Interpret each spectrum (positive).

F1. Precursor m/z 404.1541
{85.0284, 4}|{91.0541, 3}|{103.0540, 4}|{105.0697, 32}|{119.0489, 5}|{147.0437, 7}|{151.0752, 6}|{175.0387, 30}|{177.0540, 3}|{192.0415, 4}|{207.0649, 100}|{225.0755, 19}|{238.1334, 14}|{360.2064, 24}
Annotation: Fragments: 207.0649 C11H11O4+, 175.0387 C10H7O3+, 105.0697 C8H9+. C17H26NO10+; most likely C17H22O10 as [M+NH4]+. No structure assigned. Estimated probability 0.99. tR 1.9 min.
Chance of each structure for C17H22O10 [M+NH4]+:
  Sinapic acid O-glucoside, COc1cc(C=CC(=O)O)cc(OC)c1OC1OC(CO)C(O)C(O)C1O: 0.44
  Sinapoylhexoside, COc1cc(C=CC(=O)OC2OC(CO)C(O)C(O)C2O)cc(OC)c1O: 0.26
  other: 0.30

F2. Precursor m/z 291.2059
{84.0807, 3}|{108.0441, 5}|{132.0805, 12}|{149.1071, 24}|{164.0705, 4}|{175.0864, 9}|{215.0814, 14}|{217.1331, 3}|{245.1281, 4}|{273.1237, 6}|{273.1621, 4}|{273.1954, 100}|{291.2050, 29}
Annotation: Peaks explained: 273.1954 C17H25N2O+, 149.1071 C9H13N2+. Composition C17H27N2O2+; not identified further. Likely class: Pyridines and derivatives. Estimated probability 1.00. tR 1.9 min.

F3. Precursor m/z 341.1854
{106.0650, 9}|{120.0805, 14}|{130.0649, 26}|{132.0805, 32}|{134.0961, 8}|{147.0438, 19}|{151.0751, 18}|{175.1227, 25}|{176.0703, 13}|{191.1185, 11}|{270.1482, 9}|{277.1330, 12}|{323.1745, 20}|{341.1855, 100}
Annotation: Fragment formulas: 323.1745 C20H23N2O2+, 175.1227 C11H15N2+, 132.0805 C9H10N+, 130.0649 C9H8N+. C20H25N2O3+; most likely C20H24N2O3 as [M+H]+. No structure assigned. Estimated probability 0.85. tR 1.9 min.

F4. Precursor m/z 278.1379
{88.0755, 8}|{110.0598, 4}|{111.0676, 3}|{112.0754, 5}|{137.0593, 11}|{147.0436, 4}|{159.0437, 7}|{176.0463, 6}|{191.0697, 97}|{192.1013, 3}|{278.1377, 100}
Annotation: Fragment formulas: 191.0697 C11H11O3+, 137.0593 C8H9O2+, 88.0755 C4H10NO+. Composition C15H20NO4+; not identified further. Estimated probability 1.00. tR 1.9 min.

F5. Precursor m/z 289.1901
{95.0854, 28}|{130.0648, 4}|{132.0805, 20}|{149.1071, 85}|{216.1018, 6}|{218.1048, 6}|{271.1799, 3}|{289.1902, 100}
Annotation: Main product ions: 216.1018 C13H14NO2+, 149.1071 C9H13N2+, 132.0805 C9H10N+, 130.0648 C9H8N+, 95.0854 C7H11+. C17H25N2O2+; most likely C17H24N2O2 as [M+H]+. No structure assigned. Likely class: Pyridines and derivatives. Estimated probability 0.99. tR 2.0 min.

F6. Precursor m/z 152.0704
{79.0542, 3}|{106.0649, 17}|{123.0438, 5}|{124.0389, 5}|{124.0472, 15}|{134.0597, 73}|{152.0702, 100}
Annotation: Peaks explained: 134.0597 C8H8NO+, 124.0389 C6H6NO2+, 123.0438 C7H7O2+, 106.0649 C7H8N+. C8H10NO2+; most likely C8H9NO2 as [M+H]+. No structure assigned. Estimated probability 0.79. tR 2.0 min.

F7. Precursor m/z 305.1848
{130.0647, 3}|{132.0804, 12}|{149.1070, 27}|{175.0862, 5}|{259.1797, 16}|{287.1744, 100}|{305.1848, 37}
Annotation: Fragments: 287.1744 C17H23N2O2+, 259.1797 C16H23N2O+, 175.0862 C10H11N2O+, 149.1070 C9H13N2+, 132.0804 C9H10N+. C17H25N2O3+; most likely C17H24N2O3 as [M+H]+. No structure assigned. Estimated probability 0.95. tR 2.0 min.
Chance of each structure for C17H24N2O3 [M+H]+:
  O=C(O)CCCCCCC(=O)N1CCCC1c1cccnc1 (in silico): 0.17
  CC(CCCCC(=O)N1CCCC1c1cccnc1)C(=O)O (in silico): 0.04
  other: 0.79

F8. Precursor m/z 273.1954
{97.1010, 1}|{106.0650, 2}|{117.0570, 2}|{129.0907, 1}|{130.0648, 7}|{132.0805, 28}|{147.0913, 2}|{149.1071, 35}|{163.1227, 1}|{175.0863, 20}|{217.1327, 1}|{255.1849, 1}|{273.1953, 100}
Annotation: Main product ions: 149.1071 C9H13N2+, 132.0805 C9H10N+. Composition C17H25N2O+; not identified further. Likely class: Pyridines and derivatives. Estimated probability 1.00. tR 2.0 min.

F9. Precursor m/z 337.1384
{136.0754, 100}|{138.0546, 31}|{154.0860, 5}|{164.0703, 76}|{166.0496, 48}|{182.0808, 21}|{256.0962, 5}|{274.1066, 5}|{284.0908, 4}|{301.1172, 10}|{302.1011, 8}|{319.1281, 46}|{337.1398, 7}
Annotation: Fragment formulas: 166.0496 C8H8NO3+, 164.0703 C9H10NO2+, 136.0754 C8H10NO+. Composition C16H21N2O6+; not identified further. Estimated probability 0.98. tR 2.0 min.

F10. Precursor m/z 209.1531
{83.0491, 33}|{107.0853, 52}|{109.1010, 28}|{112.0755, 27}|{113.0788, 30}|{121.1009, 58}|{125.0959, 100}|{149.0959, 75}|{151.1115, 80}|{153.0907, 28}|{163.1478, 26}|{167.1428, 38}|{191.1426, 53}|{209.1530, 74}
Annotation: Fragments: 151.1115 C10H15O+, 149.0959 C10H13O+, 125.0959 C8H13O+. Precursor ion composition C13H21O2+; no structure assigned. tR 2.0 min.

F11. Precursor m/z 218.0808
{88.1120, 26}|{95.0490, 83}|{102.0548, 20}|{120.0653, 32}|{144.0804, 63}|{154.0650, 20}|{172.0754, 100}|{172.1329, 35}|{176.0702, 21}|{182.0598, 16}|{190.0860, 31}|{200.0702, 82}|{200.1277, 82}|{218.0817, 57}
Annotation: Main product ions: 200.0702 C12H10NO2+, 172.0754 C11H10NO+, 144.0804 C10H10N+, 95.0490 C6H7O+. Composition C12H12NO3+; not identified further. Estimated probability 0.99. tR 2.0 min.
Chance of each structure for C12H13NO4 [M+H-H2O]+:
  O=Cc1ccc(CO)n1Cc1ccc(CO)o1: 0.30
  other: 0.70

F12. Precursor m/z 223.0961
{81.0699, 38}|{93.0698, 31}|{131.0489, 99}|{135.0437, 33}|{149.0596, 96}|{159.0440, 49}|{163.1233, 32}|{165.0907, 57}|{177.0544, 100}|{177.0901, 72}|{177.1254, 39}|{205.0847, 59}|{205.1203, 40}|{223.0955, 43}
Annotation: Fragments: 177.0901 C11H13O2+, 177.0544 C10H9O3+, 149.0596 C9H9O2+, 131.0489 C9H7O+. Composition C12H15O4+; not identified further. Estimated probability 1.00. tR 2.1 min.

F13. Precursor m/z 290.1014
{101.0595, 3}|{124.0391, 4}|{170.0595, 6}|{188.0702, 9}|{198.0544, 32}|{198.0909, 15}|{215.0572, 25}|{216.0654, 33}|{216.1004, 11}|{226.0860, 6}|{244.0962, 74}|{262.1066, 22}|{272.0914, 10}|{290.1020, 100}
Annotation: Peaks explained: 262.1066 C14H16NO4+, 244.0962 C14H14NO3+, 216.0654 C12H10NO3+, 198.0544 C12H8NO2+. C15H16NO5+; most likely C15H15NO5 as [M+H]+. No structure assigned. Estimated probability 0.93. tR 2.1 min.

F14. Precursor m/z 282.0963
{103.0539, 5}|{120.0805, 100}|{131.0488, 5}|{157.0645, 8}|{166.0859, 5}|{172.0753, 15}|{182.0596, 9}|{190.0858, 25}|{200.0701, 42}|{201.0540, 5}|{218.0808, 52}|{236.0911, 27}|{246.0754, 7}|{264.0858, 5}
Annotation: Fragment formulas: 218.0808 C12H12NO3+, 200.0701 C12H10NO2+, 120.0805 C8H10N+. C13H16NO6+; most likely C13H15NO6 as [M+H]+. No structure assigned. Likely class: Carboxylic acids and derivatives. Estimated probability 1.00. tR 2.1 min.
Chance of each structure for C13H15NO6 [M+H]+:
  O=C(O)CC(O)C(=O)NC(Cc1ccccc1)C(=O)O (in silico): 0.15
  O=C(CC(O)C(=O)O)NC(Cc1ccccc1)C(=O)O (in silico): 0.07
  other: 0.78

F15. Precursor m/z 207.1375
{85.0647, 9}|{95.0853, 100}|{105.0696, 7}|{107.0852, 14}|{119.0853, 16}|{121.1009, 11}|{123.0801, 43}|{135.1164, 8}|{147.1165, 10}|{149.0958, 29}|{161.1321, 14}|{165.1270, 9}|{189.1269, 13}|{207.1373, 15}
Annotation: Assigned ions: 161.1321 C12H17+, 149.0958 C10H13O+, 123.0801 C8H11O+, 119.0853 C9H11+, 107.0852 C8H11+, 95.0853 C7H11+. Composition C13H19O2+; not identified further. Estimated probability 1.00. tR 2.1 min.

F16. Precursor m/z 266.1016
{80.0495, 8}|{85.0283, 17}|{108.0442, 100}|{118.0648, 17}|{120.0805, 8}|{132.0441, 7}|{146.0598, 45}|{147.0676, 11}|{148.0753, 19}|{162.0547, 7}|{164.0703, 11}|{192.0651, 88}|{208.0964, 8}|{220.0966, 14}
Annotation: Peaks explained: 192.0651 C10H10NO3+, 148.0753 C9H10NO+, 146.0598 C9H8NO+, 118.0648 C8H8N+, 108.0442 C6H6NO+, 85.0283 C4H5O2+. C13H16NO5+; most likely C13H15NO5 as [M+H]+. No structure assigned. Estimated probability 0.89. tR 2.1 min.

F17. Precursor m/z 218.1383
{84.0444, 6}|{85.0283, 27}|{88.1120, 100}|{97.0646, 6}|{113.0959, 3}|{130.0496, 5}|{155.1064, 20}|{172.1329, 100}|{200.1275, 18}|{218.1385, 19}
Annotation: Main product ions: 200.1275 C10H18NO3+, 172.1329 C9H18NO2+, 155.1064 C9H15O2+, 97.0646 C6H9O+, 88.1120 C5H14N+, 85.0283 C4H5O2+. Composition C10H20NO4+; not identified further. Estimated probability 1.00. tR 2.1 min.

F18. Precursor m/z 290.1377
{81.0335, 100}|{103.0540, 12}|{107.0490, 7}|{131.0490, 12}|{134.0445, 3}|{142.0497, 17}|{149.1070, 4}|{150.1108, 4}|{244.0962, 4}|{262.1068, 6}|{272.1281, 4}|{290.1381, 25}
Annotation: Fragments: 142.0497 C6H8NO3+, 103.0540 C8H7+, 81.0335 C5H5O+. Composition C16H20NO4+; not identified further. Estimated probability 0.97. tR 2.1 min.

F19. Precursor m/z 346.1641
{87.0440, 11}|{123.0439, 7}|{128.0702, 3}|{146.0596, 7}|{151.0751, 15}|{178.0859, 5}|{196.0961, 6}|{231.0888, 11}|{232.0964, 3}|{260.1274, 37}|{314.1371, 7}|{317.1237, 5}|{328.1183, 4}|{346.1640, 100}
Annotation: Fragment formulas: 260.1274 C15H18NO3+, 151.0751 C9H11O2+, 146.0596 C9H8NO+, 87.0440 C4H7O2+. C19H24NO5+; most likely C19H23NO5 as [M+H]+. No structure assigned. Estimated probability 0.77. tR 2.1 min.

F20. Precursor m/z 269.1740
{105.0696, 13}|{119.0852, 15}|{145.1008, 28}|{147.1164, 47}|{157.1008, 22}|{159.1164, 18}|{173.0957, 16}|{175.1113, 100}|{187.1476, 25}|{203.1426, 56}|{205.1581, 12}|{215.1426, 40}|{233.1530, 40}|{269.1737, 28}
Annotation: Main product ions: 215.1426 C15H19O+, 203.1426 C14H19O+, 175.1113 C12H15O+, 147.1164 C11H15+. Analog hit: Verrucarol | CC1=CC2OC3CC(O)C(C)(C2(CO)CC1)C31CO1 | [M+H]+ | delta +2.0157 | +H2. Ion C15H25O4+, neutral C15H24O4. Suggests two more hydrogens (a reduced form). The scaffold is a hypothesis. tR 2.1 min.

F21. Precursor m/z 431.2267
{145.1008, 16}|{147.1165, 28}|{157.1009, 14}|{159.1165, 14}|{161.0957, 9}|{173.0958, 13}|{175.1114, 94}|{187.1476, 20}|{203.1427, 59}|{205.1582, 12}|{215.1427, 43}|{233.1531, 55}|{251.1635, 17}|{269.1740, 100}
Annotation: Fragment formulas: 269.1740 C15H25O4+, 233.1531 C15H21O2+, 215.1427 C15H19O+, 203.1427 C14H19O+, 175.1114 C12H15O+, 147.1165 C11H15+. C21H35O9+; most likely C21H34O9 as [M+H]+. No structure assigned. Likely class: Prenol lipids. Estimated probability 0.97. tR 2.2 min.

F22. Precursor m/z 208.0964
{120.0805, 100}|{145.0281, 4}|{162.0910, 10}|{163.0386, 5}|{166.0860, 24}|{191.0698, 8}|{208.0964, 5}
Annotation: Fragments: 191.0698 C11H11O3+, 166.0860 C9H12NO2+, 163.0386 C9H7O3+, 162.0910 C10H12NO+, 120.0805 C8H10N+. Composition C11H14NO3+; not identified further. Estimated probability 1.00. tR 2.2 min.

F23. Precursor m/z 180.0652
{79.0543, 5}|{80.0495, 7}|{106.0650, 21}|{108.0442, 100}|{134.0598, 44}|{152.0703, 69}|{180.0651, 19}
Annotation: Fragments: 152.0703 C8H10NO2+, 134.0598 C8H8NO+, 108.0442 C6H6NO+. Composition C9H10NO3+; not identified further. Estimated probability 1.00. tR 2.2 min.
Chance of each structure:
  2-[2-formyl-5-(hydroxymethyl)pyrrol-1-yl]propanoic acid, CC(C(=O)O)n1c(C=O)ccc1CO as [M+H-H2O]+ (in silico): 0.17
  CC1C(=O)OCc2ccc(C=O)n21 as [M+H]+: 0.04
  other: 0.79

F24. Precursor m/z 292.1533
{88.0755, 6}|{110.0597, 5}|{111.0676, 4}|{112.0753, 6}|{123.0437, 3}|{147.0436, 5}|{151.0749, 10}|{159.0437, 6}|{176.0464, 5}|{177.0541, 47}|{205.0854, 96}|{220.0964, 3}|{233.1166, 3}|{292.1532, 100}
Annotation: Main product ions: 205.0854 C12H13O3+, 177.0541 C10H9O3+. Composition C16H22NO4+; not identified further. Estimated probability 0.93. tR 2.2 min.

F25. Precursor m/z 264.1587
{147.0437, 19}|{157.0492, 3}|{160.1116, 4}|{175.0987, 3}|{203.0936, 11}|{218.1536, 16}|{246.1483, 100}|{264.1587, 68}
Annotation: Fragments: 246.1483 C15H20NO2+, 218.1536 C14H20NO+, 147.0437 C9H7O2+. C15H22NO3+; most likely C15H21NO3 as [M+H]+. No structure assigned. Estimated probability 0.94. tR 2.2 min.

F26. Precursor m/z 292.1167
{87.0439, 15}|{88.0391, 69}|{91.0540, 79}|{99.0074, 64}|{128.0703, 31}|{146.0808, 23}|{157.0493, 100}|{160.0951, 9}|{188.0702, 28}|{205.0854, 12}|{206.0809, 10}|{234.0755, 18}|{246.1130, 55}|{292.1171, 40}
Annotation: Main product ions: 157.0493 C7H9O4+, 91.0540 C7H7+, 88.0391 C3H6NO2+. C15H18NO5+ fits the precursor and fragments; [M+H]+ of C15H17NO5. Structure not assigned. tR 2.3 min.

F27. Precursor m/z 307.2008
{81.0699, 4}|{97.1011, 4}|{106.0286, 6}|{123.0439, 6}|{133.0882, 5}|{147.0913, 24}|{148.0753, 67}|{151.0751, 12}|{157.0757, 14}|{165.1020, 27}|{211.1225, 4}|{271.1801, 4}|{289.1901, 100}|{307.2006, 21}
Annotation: C17H27N2O3+; most likely C17H26N2O3 as [M+H]+. No structure assigned. Estimated probability 0.92. tR 2.3 min.

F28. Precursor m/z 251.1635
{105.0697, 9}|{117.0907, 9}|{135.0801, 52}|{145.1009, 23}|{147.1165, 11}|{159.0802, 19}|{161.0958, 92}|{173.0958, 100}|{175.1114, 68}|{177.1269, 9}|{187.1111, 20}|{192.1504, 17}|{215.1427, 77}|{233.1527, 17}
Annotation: Fragment formulas: 173.0958 C12H13O+, 161.0958 C11H13O+. Composition C15H23O3+; not identified further. Estimated probability 1.00. tR 2.3 min.

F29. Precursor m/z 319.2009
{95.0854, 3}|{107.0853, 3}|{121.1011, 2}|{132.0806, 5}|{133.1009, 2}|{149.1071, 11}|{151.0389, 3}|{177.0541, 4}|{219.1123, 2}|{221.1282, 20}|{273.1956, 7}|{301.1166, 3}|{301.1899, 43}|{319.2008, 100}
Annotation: Peaks explained: 301.1899 C18H25N2O2+, 221.1282 C12H17N2O2+, 149.1071 C9H13N2+. C18H27N2O3+; most likely C18H26N2O3 as [M+H]+. No structure assigned. Estimated probability 0.92. tR 2.3 min.
Chance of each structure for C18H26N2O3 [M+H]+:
  O=C(O)CCCCCCCC(=O)N1CCCC1c1cccnc1 (in silico): 0.19
  CCCCCC(O)CC(=O)NCCc1c[nH]c2ccc(O)cc12 (in silico): 0.03
  other: 0.78

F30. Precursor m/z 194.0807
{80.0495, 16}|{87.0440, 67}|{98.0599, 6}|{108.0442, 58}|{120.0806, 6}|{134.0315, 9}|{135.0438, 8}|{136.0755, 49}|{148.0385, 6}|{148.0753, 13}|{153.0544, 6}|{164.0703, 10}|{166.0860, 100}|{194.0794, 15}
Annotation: Assigned ions: 166.0860 C9H12NO2+, 136.0755 C8H10NO+, 108.0442 C6H6NO+, 87.0440 C4H7O2+. Composition C10H12NO3+; not identified further. Estimated probability 1.00. tR 2.3 min.
Chance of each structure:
  4-[2-formyl-5-(hydroxymethyl)pyrrol-1-yl]butanoic acid, O=Cc1ccc(CO)n1CCCC(=O)O as [M+H-H2O]+: 0.19
  CCC1C(=O)OCc2ccc(C=O)n21 as [M+H]+: 0.04
  other: 0.77

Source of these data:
Mass spectrometer: Q Exactive
Method: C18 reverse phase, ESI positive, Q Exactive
Run type: standard
Material: tobacco stain extract
Extract: methanol-water (1:1)
Data set: phase2 1000 teeth
